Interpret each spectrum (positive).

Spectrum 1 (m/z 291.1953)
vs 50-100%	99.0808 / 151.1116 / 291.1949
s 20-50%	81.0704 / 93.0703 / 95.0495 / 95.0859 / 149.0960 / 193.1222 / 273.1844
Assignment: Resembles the [M+H-H2O]+ spectrum of FA 18:3;O (m/z 277.2162); the precursor differs by +O -H2. That gives C18H27O3+. The link is tentative. Retention 4.9 min.
Assigned peaks: 81.0704 = C6H9+; 93.0703 = C7H9+; 95.0495 = C6H7O+; 95.0859 = C7H11+; 99.0808 = C6H11O+; 149.0960 = C10H13O+; 151.1116 = C10H15O+; 193.1222 = C12H17O2+ (loss of C6H10O); 273.1844 = C18H25O2+ (loss of H2O); 291.1949 = precursor

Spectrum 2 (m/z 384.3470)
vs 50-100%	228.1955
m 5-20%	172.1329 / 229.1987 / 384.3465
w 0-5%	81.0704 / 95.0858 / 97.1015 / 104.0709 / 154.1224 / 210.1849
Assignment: Likely formula C23H45NO3 ([M+H]+, ion C23H46NO3+). Retention 5.0 min.
Assigned peaks: 154.1224 = C9H16NO+; 172.1329 = C9H18NO2+; 228.1955 = C13H26NO2+; 384.3465 = precursor

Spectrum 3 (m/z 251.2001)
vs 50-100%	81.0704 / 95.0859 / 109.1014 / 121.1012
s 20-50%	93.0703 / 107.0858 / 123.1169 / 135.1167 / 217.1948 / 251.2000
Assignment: The ion is C16H27O2+. May be an in-source fragment. Retention 5.0 min.
Assigned peaks: 81.0704 = C6H9+; 93.0703 = C7H9+; 95.0859 = C7H11+; 107.0858 = C8H11+; 109.1014 = C8H13+; 121.1012 = C9H13+; 123.1169 = C9H15+; 135.1167 = C10H15+; 251.2000 = precursor

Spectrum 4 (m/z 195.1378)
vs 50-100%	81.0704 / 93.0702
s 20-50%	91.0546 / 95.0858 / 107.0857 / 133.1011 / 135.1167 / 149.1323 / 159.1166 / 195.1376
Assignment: The ion is C12H19O2+. Retention 5.0 min.
Assigned peaks: 81.0704 = C6H9+; 91.0546 = C7H7+; 93.0702 = C7H9+; 95.0858 = C7H11+; 107.0857 = C8H11+ (loss of C4H8O2); 135.1167 = C10H15+ (loss of C2H4O2); 149.1323 = C11H17+ (loss of CH2O2); 159.1166 = C12H15+ (loss of 2 H2O); 195.1376 = precursor

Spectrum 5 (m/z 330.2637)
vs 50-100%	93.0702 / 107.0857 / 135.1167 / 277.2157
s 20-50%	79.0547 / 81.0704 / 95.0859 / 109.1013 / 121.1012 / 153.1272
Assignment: The ion is C18H36NO4+. Likely class: Fatty Acyls. Retention 4.7 min.
Assigned peaks: 79.0547 = C6H7+; 81.0704 = C6H9+; 93.0702 = C7H9+; 95.0859 = C7H11+; 107.0857 = C8H11+; 109.1013 = C8H13+; 121.1012 = C9H13+; 135.1167 = C10H15+; 153.1272 = C10H17O+; 277.2157 = C18H29O2+ (loss of 2 H2O + NH3)

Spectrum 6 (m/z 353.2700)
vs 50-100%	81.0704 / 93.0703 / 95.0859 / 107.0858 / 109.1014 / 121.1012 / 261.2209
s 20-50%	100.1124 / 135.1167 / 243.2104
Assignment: [M+H]+ of MG 18:3, C21H36O4. Retention 4.9 min.
Assigned peaks: 81.0704 = C6H9+; 93.0703 = C7H9+; 95.0859 = C7H11+; 107.0858 = C8H11+; 109.1014 = C8H13+; 121.1012 = C9H13+; 135.1167 = C10H15+; 243.2104 = C18H27+; 261.2209 = C18H29O+ (loss of C3H8O3)

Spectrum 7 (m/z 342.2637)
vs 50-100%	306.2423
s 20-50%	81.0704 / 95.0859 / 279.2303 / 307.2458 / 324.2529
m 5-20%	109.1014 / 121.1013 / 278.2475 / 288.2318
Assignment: The ion is C19H36NO4+. Retention 4.8 min.
Assigned peaks: 81.0704 = C6H9+; 95.0859 = C7H11+; 109.1014 = C8H13+; 121.1013 = C9H13+; 278.2475 = C18H32NO+ (loss of CH2O2 + H2O); 288.2318 = C19H30NO+ (loss of 3 H2O); 306.2423 = C19H32NO2+ (loss of 2 H2O); 324.2529 = C19H34NO3+ (loss of H2O)

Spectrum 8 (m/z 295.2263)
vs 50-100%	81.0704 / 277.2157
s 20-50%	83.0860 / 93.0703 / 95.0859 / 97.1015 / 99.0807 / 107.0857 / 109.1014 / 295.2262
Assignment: The ion is C18H31O3+. Retention 4.9 min.
Assigned peaks: 81.0704 = C6H9+; 83.0860 = C6H11+; 93.0703 = C7H9+; 95.0859 = C7H11+; 97.1015 = C7H13+; 99.0807 = C6H11O+; 107.0857 = C8H11+; 109.1014 = C8H13+; 277.2157 = C18H29O2+ (loss of H2O); 295.2262 = precursor

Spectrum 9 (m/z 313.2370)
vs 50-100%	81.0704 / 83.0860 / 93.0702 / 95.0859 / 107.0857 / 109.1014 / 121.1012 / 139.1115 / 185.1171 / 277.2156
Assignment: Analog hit: FA 18:2;O3 | [M+H-H2O]+ | delta +2.0157 | +H2. That gives C18H33O4+. Treat the relationship as a lead only. Retention 4.7 min.
Assigned peaks: 81.0704 = C6H9+; 83.0860 = C6H11+; 93.0702 = C7H9+; 95.0859 = C7H11+; 107.0857 = C8H11+; 109.1014 = C8H13+; 121.1012 = C9H13+; 139.1115 = C9H15O+; 277.2156 = C18H29O2+ (loss of 2 H2O)

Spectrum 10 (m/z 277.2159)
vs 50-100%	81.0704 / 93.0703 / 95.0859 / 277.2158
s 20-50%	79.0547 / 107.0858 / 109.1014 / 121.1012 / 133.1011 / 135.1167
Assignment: The ion is C18H29O2+. Retention 4.8 min.
Assigned peaks: 79.0547 = C6H7+; 81.0704 = C6H9+; 93.0703 = C7H9+; 95.0859 = C7H11+; 107.0858 = C8H11+; 109.1014 = C8H13+; 121.1012 = C9H13+; 135.1167 = C10H15+; 277.2158 = precursor

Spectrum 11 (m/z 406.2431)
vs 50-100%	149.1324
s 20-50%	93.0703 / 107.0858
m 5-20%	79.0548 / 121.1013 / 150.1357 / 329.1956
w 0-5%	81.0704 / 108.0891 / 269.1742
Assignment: Likely formula C19H32O8 ([M+NH4]+, ion C19H36NO8+). Likely class: Carboxylic acids and derivatives. Retention 4.9 min.
Assigned peaks: 79.0548 = C6H7+; 81.0704 = C6H9+; 93.0703 = C7H9+; 107.0858 = C8H11+; 121.1013 = C9H13+; 149.1324 = C11H17+; 329.1956 = C17H29O6+ (loss of C2H7NO2)

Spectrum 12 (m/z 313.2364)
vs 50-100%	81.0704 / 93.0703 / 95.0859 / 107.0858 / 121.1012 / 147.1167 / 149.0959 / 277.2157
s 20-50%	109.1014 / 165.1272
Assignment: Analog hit: FA 18:2;O3 | [M+H-H2O]+ | delta +2.0157 | +H2. That gives C18H33O4+. The scaffold is a hypothesis. Retention 4.8 min.
Assigned peaks: 81.0704 = C6H9+; 93.0703 = C7H9+; 95.0859 = C7H11+; 107.0858 = C8H11+; 109.1014 = C8H13+; 121.1012 = C9H13+; 147.1167 = C11H15+; 149.0959 = C10H13O+; 165.1272 = C11H17O+; 277.2157 = C18H29O2+ (loss of 2 H2O)

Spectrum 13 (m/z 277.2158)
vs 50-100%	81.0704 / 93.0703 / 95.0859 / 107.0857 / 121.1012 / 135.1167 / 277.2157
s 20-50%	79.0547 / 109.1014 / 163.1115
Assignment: The ion is C18H29O2+. Retention 4.7 min.
Assigned peaks: 79.0547 = C6H7+; 81.0704 = C6H9+; 93.0703 = C7H9+; 95.0859 = C7H11+; 107.0857 = C8H11+; 109.1014 = C8H13+; 121.1012 = C9H13+; 135.1167 = C10H15+; 163.1115 = C11H15O+; 277.2157 = precursor

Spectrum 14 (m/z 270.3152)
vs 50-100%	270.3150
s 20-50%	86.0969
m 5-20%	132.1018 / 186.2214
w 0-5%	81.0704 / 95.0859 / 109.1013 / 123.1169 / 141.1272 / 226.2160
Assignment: The ion is C18H40N+. Likely class: Organonitrogen compounds. Retention 4.9 min.
Assigned peaks: 86.0969 = C5H12N+; 186.2214 = C12H28N+ (loss of C6H12); 270.3150 = precursor

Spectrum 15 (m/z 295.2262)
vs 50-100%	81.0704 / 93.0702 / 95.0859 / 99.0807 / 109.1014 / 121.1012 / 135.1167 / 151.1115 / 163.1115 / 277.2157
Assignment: The ion is C18H31O3+. Retention 4.7 min.
Assigned peaks: 81.0704 = C6H9+; 93.0702 = C7H9+; 95.0859 = C7H11+; 99.0807 = C6H11O+; 109.1014 = C8H13+; 121.1012 = C9H13+; 135.1167 = C10H15+; 151.1115 = C10H15O+; 163.1115 = C11H15O+; 277.2157 = C18H29O2+ (loss of H2O)

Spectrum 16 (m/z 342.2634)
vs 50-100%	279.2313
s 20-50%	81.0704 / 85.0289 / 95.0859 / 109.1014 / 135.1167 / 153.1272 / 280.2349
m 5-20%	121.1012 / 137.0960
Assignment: The ion is C19H36NO4+. Retention 4.9 min.
Assigned peaks: 81.0704 = C6H9+; 85.0289 = C4H5O2+; 95.0859 = C7H11+; 109.1014 = C8H13+; 121.1012 = C9H13+; 135.1167 = C10H15+; 137.0960 = C9H13O+; 153.1272 = C10H17O+; 279.2313 = C18H31O2+ (loss of CH5NO2)

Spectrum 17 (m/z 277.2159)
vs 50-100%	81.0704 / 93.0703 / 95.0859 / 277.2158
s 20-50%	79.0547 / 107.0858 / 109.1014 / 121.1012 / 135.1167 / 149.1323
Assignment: The ion is C18H29O2+. Retention 4.9 min.
Assigned peaks: 79.0547 = C6H7+; 81.0704 = C6H9+; 93.0703 = C7H9+; 95.0859 = C7H11+; 107.0858 = C8H11+; 109.1014 = C8H13+; 121.1012 = C9H13+; 135.1167 = C10H15+; 149.1323 = C11H17+; 277.2158 = precursor

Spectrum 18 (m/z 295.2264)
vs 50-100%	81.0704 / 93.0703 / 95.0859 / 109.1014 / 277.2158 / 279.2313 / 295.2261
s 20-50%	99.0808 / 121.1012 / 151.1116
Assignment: The ion is C18H31O3+. Retention 4.8 min.
Assigned peaks: 81.0704 = C6H9+; 93.0703 = C7H9+; 95.0859 = C7H11+; 99.0808 = C6H11O+; 109.1014 = C8H13+; 121.1012 = C9H13+; 151.1116 = C10H15O+; 277.2158 = C18H29O2+ (loss of H2O); 295.2261 = precursor

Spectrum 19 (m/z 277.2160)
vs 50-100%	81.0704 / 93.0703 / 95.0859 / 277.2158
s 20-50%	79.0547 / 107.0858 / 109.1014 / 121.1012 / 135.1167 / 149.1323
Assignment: The ion is C18H29O2+. Retention 5.0 min.
Assigned peaks: 79.0547 = C6H7+; 81.0704 = C6H9+; 93.0703 = C7H9+; 95.0859 = C7H11+; 107.0858 = C8H11+; 109.1014 = C8H13+; 121.1012 = C9H13+; 135.1167 = C10H15+; 149.1323 = C11H17+; 277.2158 = precursor

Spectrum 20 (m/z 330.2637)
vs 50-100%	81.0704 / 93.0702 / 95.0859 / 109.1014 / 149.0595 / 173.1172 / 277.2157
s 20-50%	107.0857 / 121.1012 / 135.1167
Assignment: Likely formula C18H32O4 ([M+NH4]+, ion C18H36NO4+). Retention 5.0 min.
Assigned peaks: 81.0704 = C6H9+; 93.0702 = C7H9+; 95.0859 = C7H11+; 107.0857 = C8H11+; 109.1014 = C8H13+; 121.1012 = C9H13+; 135.1167 = C10H15+; 149.0595 = C9H9O2+; 173.1172 = C9H17O3+; 277.2157 = C18H29O2+ (loss of 2 H2O + NH3)

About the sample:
Sample origin: Homo sapiens
Instrument: Q Exactive
Preparation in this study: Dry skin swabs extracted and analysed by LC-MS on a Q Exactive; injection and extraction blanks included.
Run details: material: skin swab, left hip (dry swab); clinical group: post rupture; time: 18 days since placement
Dataset: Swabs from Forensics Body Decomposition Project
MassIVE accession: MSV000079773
